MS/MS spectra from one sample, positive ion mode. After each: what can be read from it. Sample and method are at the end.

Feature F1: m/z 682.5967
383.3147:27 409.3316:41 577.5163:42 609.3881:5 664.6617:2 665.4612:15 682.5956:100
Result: C41H80NO6+; most likely C41H76O6 as [M+NH4]+. No structure assigned. Likely class: Glycerolipids. Retention time: 8.8 min.
Peak formulas, by exact mass: 383.3147 C23H43O4+ | 409.3316 C25H45O4+ | 577.5163 C37H69O4+ | 682.5956 precursor

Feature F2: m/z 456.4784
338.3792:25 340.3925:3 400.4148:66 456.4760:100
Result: The ion is C29H62NO2+. Retention time: 8.6 min.
Peak formulas, by exact mass: 338.3792 C23H48N+ | 340.3925 C23H50N+ | 400.4148 C25H54NO2+ (C4H8 lost) | 456.4760 precursor

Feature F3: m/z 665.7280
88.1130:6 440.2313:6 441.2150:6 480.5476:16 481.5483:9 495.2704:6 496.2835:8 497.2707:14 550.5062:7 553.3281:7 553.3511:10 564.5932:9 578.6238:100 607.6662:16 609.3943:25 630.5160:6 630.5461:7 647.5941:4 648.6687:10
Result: No confident match or formula. Retention time: 9.5 min.

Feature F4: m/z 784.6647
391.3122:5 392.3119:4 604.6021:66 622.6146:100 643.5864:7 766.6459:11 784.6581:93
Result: C46H90NO8+; most likely C46H89NO8 as [M+H]+. No structure assigned. Retention time: 7.6 min.
Peak formulas, by exact mass: 604.6021 C40H78NO2+ | 622.6146 C40H80NO3+ | 643.5864 C39H79O6+ | 784.6581 precursor

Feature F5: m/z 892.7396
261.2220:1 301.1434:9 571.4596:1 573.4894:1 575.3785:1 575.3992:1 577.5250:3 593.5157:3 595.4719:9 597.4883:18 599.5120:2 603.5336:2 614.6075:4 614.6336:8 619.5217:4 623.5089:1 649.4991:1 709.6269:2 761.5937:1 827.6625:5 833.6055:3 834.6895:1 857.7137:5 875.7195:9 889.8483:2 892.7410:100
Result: The ion is C57H98NO6+. Likely class: Glycerolipids. Retention time: 9.7 min.
Peak formulas, by exact mass: 261.2220 C18H29O+ | 301.1434 C18H21O4+ | 595.4719 C39H63O4+ | 597.4883 C39H65O4+ | 603.5336 C39H71O4+ | 614.6075 C38H80NO4+ | 834.6895 C54H92NO5+ (C3H6O lost) | 892.7410 precursor

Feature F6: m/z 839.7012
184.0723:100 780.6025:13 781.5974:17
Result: [M+H]+ of SM 44:3;O2, C49H95N2O6P (rule-based lipid annotation). Retention time: 7.7 min.
Peak formulas, by exact mass: 184.0723 C5H15NO4P+

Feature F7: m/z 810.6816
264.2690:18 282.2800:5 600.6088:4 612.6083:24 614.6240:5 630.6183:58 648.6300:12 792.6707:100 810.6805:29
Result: The ion is C48H92NO8+. Likely class: Sphingolipids. Retention time: 7.8 min.
Peak formulas, by exact mass: 264.2690 C18H34N+ | 282.2800 C18H36NO+ | 600.6088 C41H78NO+ | 612.6083 C42H78NO+ | 614.6240 C42H80NO+ | 630.6183 C42H80NO2+ | 648.6300 C42H82NO3+ | 792.6707 C48H90NO7+ (H2O lost) | 810.6805 precursor

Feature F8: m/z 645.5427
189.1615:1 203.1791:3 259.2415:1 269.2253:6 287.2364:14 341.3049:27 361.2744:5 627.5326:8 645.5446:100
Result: The ion is C41H73O5+. Likely class: Glycerolipids. Retention time: 8.1 min.
Peak formulas, by exact mass: 203.1791 C15H23+ | 259.2415 C19H31+ | 269.2253 C20H29+ | 287.2364 C20H31O+ | 341.3049 C21H41O3+ | 361.2744 C23H37O3+ | 627.5326 C41H71O4+ (H2O lost) | 645.5446 precursor

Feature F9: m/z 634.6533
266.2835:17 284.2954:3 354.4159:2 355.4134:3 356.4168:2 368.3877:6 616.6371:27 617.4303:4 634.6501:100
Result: The ion is C42H84NO2+. Retention time: 9.1 min.
Candidates for C42H83NO2 [M+H]+, with the chance of each: N-[(E,2S,3R)-3-hydroxyoctadec-4-en-2-yl]tetracosanamide, CCCCCCCCCCCCCC=CC(O)C(C)NC(=O)CCCCCCCCCCCCCCCCCCCCCCC 30% | something else 70%
Peak formulas, by exact mass: 266.2835 C18H36N+ | 284.2954 C18H38NO+ | 368.3877 C24H50NO+ | 616.6371 C42H82NO+ (H2O lost) | 634.6501 precursor

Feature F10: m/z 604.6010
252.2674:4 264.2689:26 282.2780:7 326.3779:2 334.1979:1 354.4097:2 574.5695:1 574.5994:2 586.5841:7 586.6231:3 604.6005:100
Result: The ion is C40H78NO2+. Likely class: Sphingolipids. Retention time: 8.5 min.
Peak formulas, by exact mass: 252.2674 C17H34N+ | 264.2689 C18H34N+ | 282.2780 C18H36NO+ | 326.3779 C22H48N+ | 354.4097 C24H52N+ | 604.6005 precursor

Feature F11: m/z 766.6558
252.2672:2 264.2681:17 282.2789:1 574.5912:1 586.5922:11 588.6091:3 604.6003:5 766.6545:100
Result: The ion is C46H88NO7+. Retention time: 7.9 min.
Peak formulas, by exact mass: 252.2672 C17H34N+ | 264.2681 C18H34N+ | 282.2789 C18H36NO+ | 574.5912 C39H76NO+ | 586.5922 C40H76NO+ | 588.6091 C40H78NO+ | 604.6003 C40H78NO2+ | 766.6545 precursor

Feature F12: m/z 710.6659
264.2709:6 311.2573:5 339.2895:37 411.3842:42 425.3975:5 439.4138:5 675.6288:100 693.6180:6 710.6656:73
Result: Head-group and chain ions give diacylglycerol: DG 18:1_23:0, C44H84O5, [M+NH4]+. Retention time: 9.5 min.
Peak formulas, by exact mass: 311.2573 C19H35O3+ | 339.2895 C21H39O3+ | 411.3842 C26H51O3+ | 425.3975 C27H53O3+ | 439.4138 C28H55O3+ | 675.6288 C44H83O4+ (H2O + NH3 lost) | 710.6656 precursor

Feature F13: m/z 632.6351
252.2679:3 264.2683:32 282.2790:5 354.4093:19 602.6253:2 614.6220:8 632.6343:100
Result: Level 3: Cer 18:1;O2/24:0 | C42H83NO3 | [M+H-H2O]+. Retention time: 8.9 min.
Peak formulas, by exact mass: 252.2679 C17H34N+ | 264.2683 C18H34N+ | 282.2790 C18H36NO+ | 354.4093 C24H52N+ | 602.6253 C41H80NO+ (CH2O lost) | 614.6220 C42H80NO+ (H2O lost) | 632.6343 precursor

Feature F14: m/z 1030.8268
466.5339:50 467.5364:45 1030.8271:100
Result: C60H113NNaO10+; most likely C60H113NO10 as [M+Na]+. No structure assigned. Likely class: Sphingolipids. This ion alone may not settle the call. Retention time: 9.3 min.
Peak formulas, by exact mass: 466.5339 C32H68N+ | 1030.8271 precursor

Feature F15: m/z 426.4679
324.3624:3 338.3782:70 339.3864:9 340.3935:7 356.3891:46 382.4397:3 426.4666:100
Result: The ion is C28H60NO+. Likely class: Organonitrogen compounds. Retention time: 9.4 min.
Peak formulas, by exact mass: 324.3624 C22H46N+ | 338.3782 C23H48N+ (C5H12O lost) | 340.3935 C23H50N+ (C5H10O lost) | 356.3891 C23H50NO+ (C5H10 lost) | 382.4397 C26H56N+ (C2H4O lost) | 426.4666 precursor

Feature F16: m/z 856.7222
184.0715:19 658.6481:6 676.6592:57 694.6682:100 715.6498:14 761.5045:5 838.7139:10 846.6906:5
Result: [M+H-H2O]+ of HexCer 44:0;O4, C50H99NO10. Retention time: 8.5 min.
Peak formulas, by exact mass: 184.0715 C9H12O4+• | 658.6481 C44H84NO2+ | 676.6592 C44H86NO3+ | 694.6682 C44H88NO4+ | 838.7139 C50H96NO8+ (H2O lost)

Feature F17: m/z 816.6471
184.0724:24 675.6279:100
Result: Formula only (level 4): ion C46H91NO8P+; adduct uncertain. Retention time: 8.7 min.
Peak formulas, by exact mass: 184.0724 C5H15NO4P+ | 675.6279 C44H83O4+

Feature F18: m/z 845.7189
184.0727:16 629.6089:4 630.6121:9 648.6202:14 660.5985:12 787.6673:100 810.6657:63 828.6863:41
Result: [M+NH4]+ of HexCer 42:1;O3, C48H93NO9. Retention time: 7.7 min.
Peak formulas, by exact mass: 184.0727 C9H12O4+• | 629.6089 C39H81O5+ | 648.6202 C46H80O+• | 787.6673 C46H91O9+ (C2H6N2 lost) | 828.6863 C48H94NO9+ (NH3 lost)

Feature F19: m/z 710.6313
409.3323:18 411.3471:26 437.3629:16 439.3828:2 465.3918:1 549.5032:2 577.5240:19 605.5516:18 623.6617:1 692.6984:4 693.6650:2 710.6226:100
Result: The ion is C43H84NO6+. Likely class: Glycerolipids. Retention time: 9.2 min.
Peak formulas, by exact mass: 409.3323 C25H45O4+ | 411.3471 C25H47O4+ | 437.3629 C27H49O4+ | 465.3918 C29H53O4+ | 577.5240 C40H67NO+• | 605.5516 C39H73O4+ | 710.6226 precursor

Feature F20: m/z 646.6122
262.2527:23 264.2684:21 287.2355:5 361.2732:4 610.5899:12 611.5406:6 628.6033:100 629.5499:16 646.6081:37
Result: The ion is C42H80NO3+. Likely class: Sphingolipids. Retention time: 8.1 min.
Peak formulas, by exact mass: 262.2527 C18H32N+ | 264.2684 C18H34N+ | 287.2355 C20H31O+ | 610.5899 C42H76NO+ (2 H2O lost) | 628.6033 C42H78NO2+ (H2O lost) | 646.6081 precursor

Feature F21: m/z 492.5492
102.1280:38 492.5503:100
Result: The ion is C34H70N+. Retention time: 9.7 min.
Peak formulas, by exact mass: 102.1280 C6H16N+ | 492.5503 precursor

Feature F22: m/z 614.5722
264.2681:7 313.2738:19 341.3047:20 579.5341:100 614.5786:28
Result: C37H76NO5+; most likely C37H72O5 as [M+NH4]+. No structure assigned. Likely class: Glycerolipids. Retention time: 8.4 min.
Peak formulas, by exact mass: 264.2681 C18H34N+ | 313.2738 C19H37O3+ | 341.3047 C21H41O3+ | 579.5341 C37H71O4+ (H2O + NH3 lost)

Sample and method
Organism: Mus musculus
Study design: Male C57BL6 mice were fed control or high-fat diet, some given streptozotocin, and some switched back from high-fat to control chow (diet reversal). Plasma, sciatic nerve and dorsal root ganglia were collected at 16 or 24 weeks of age to study effects on neuropathy by lipidomics.
Treatment: high-fat diet, diet reversed to control
Time: 24 weeks of age
Strain: C57BL/6
Material: sciatic nerve
Project: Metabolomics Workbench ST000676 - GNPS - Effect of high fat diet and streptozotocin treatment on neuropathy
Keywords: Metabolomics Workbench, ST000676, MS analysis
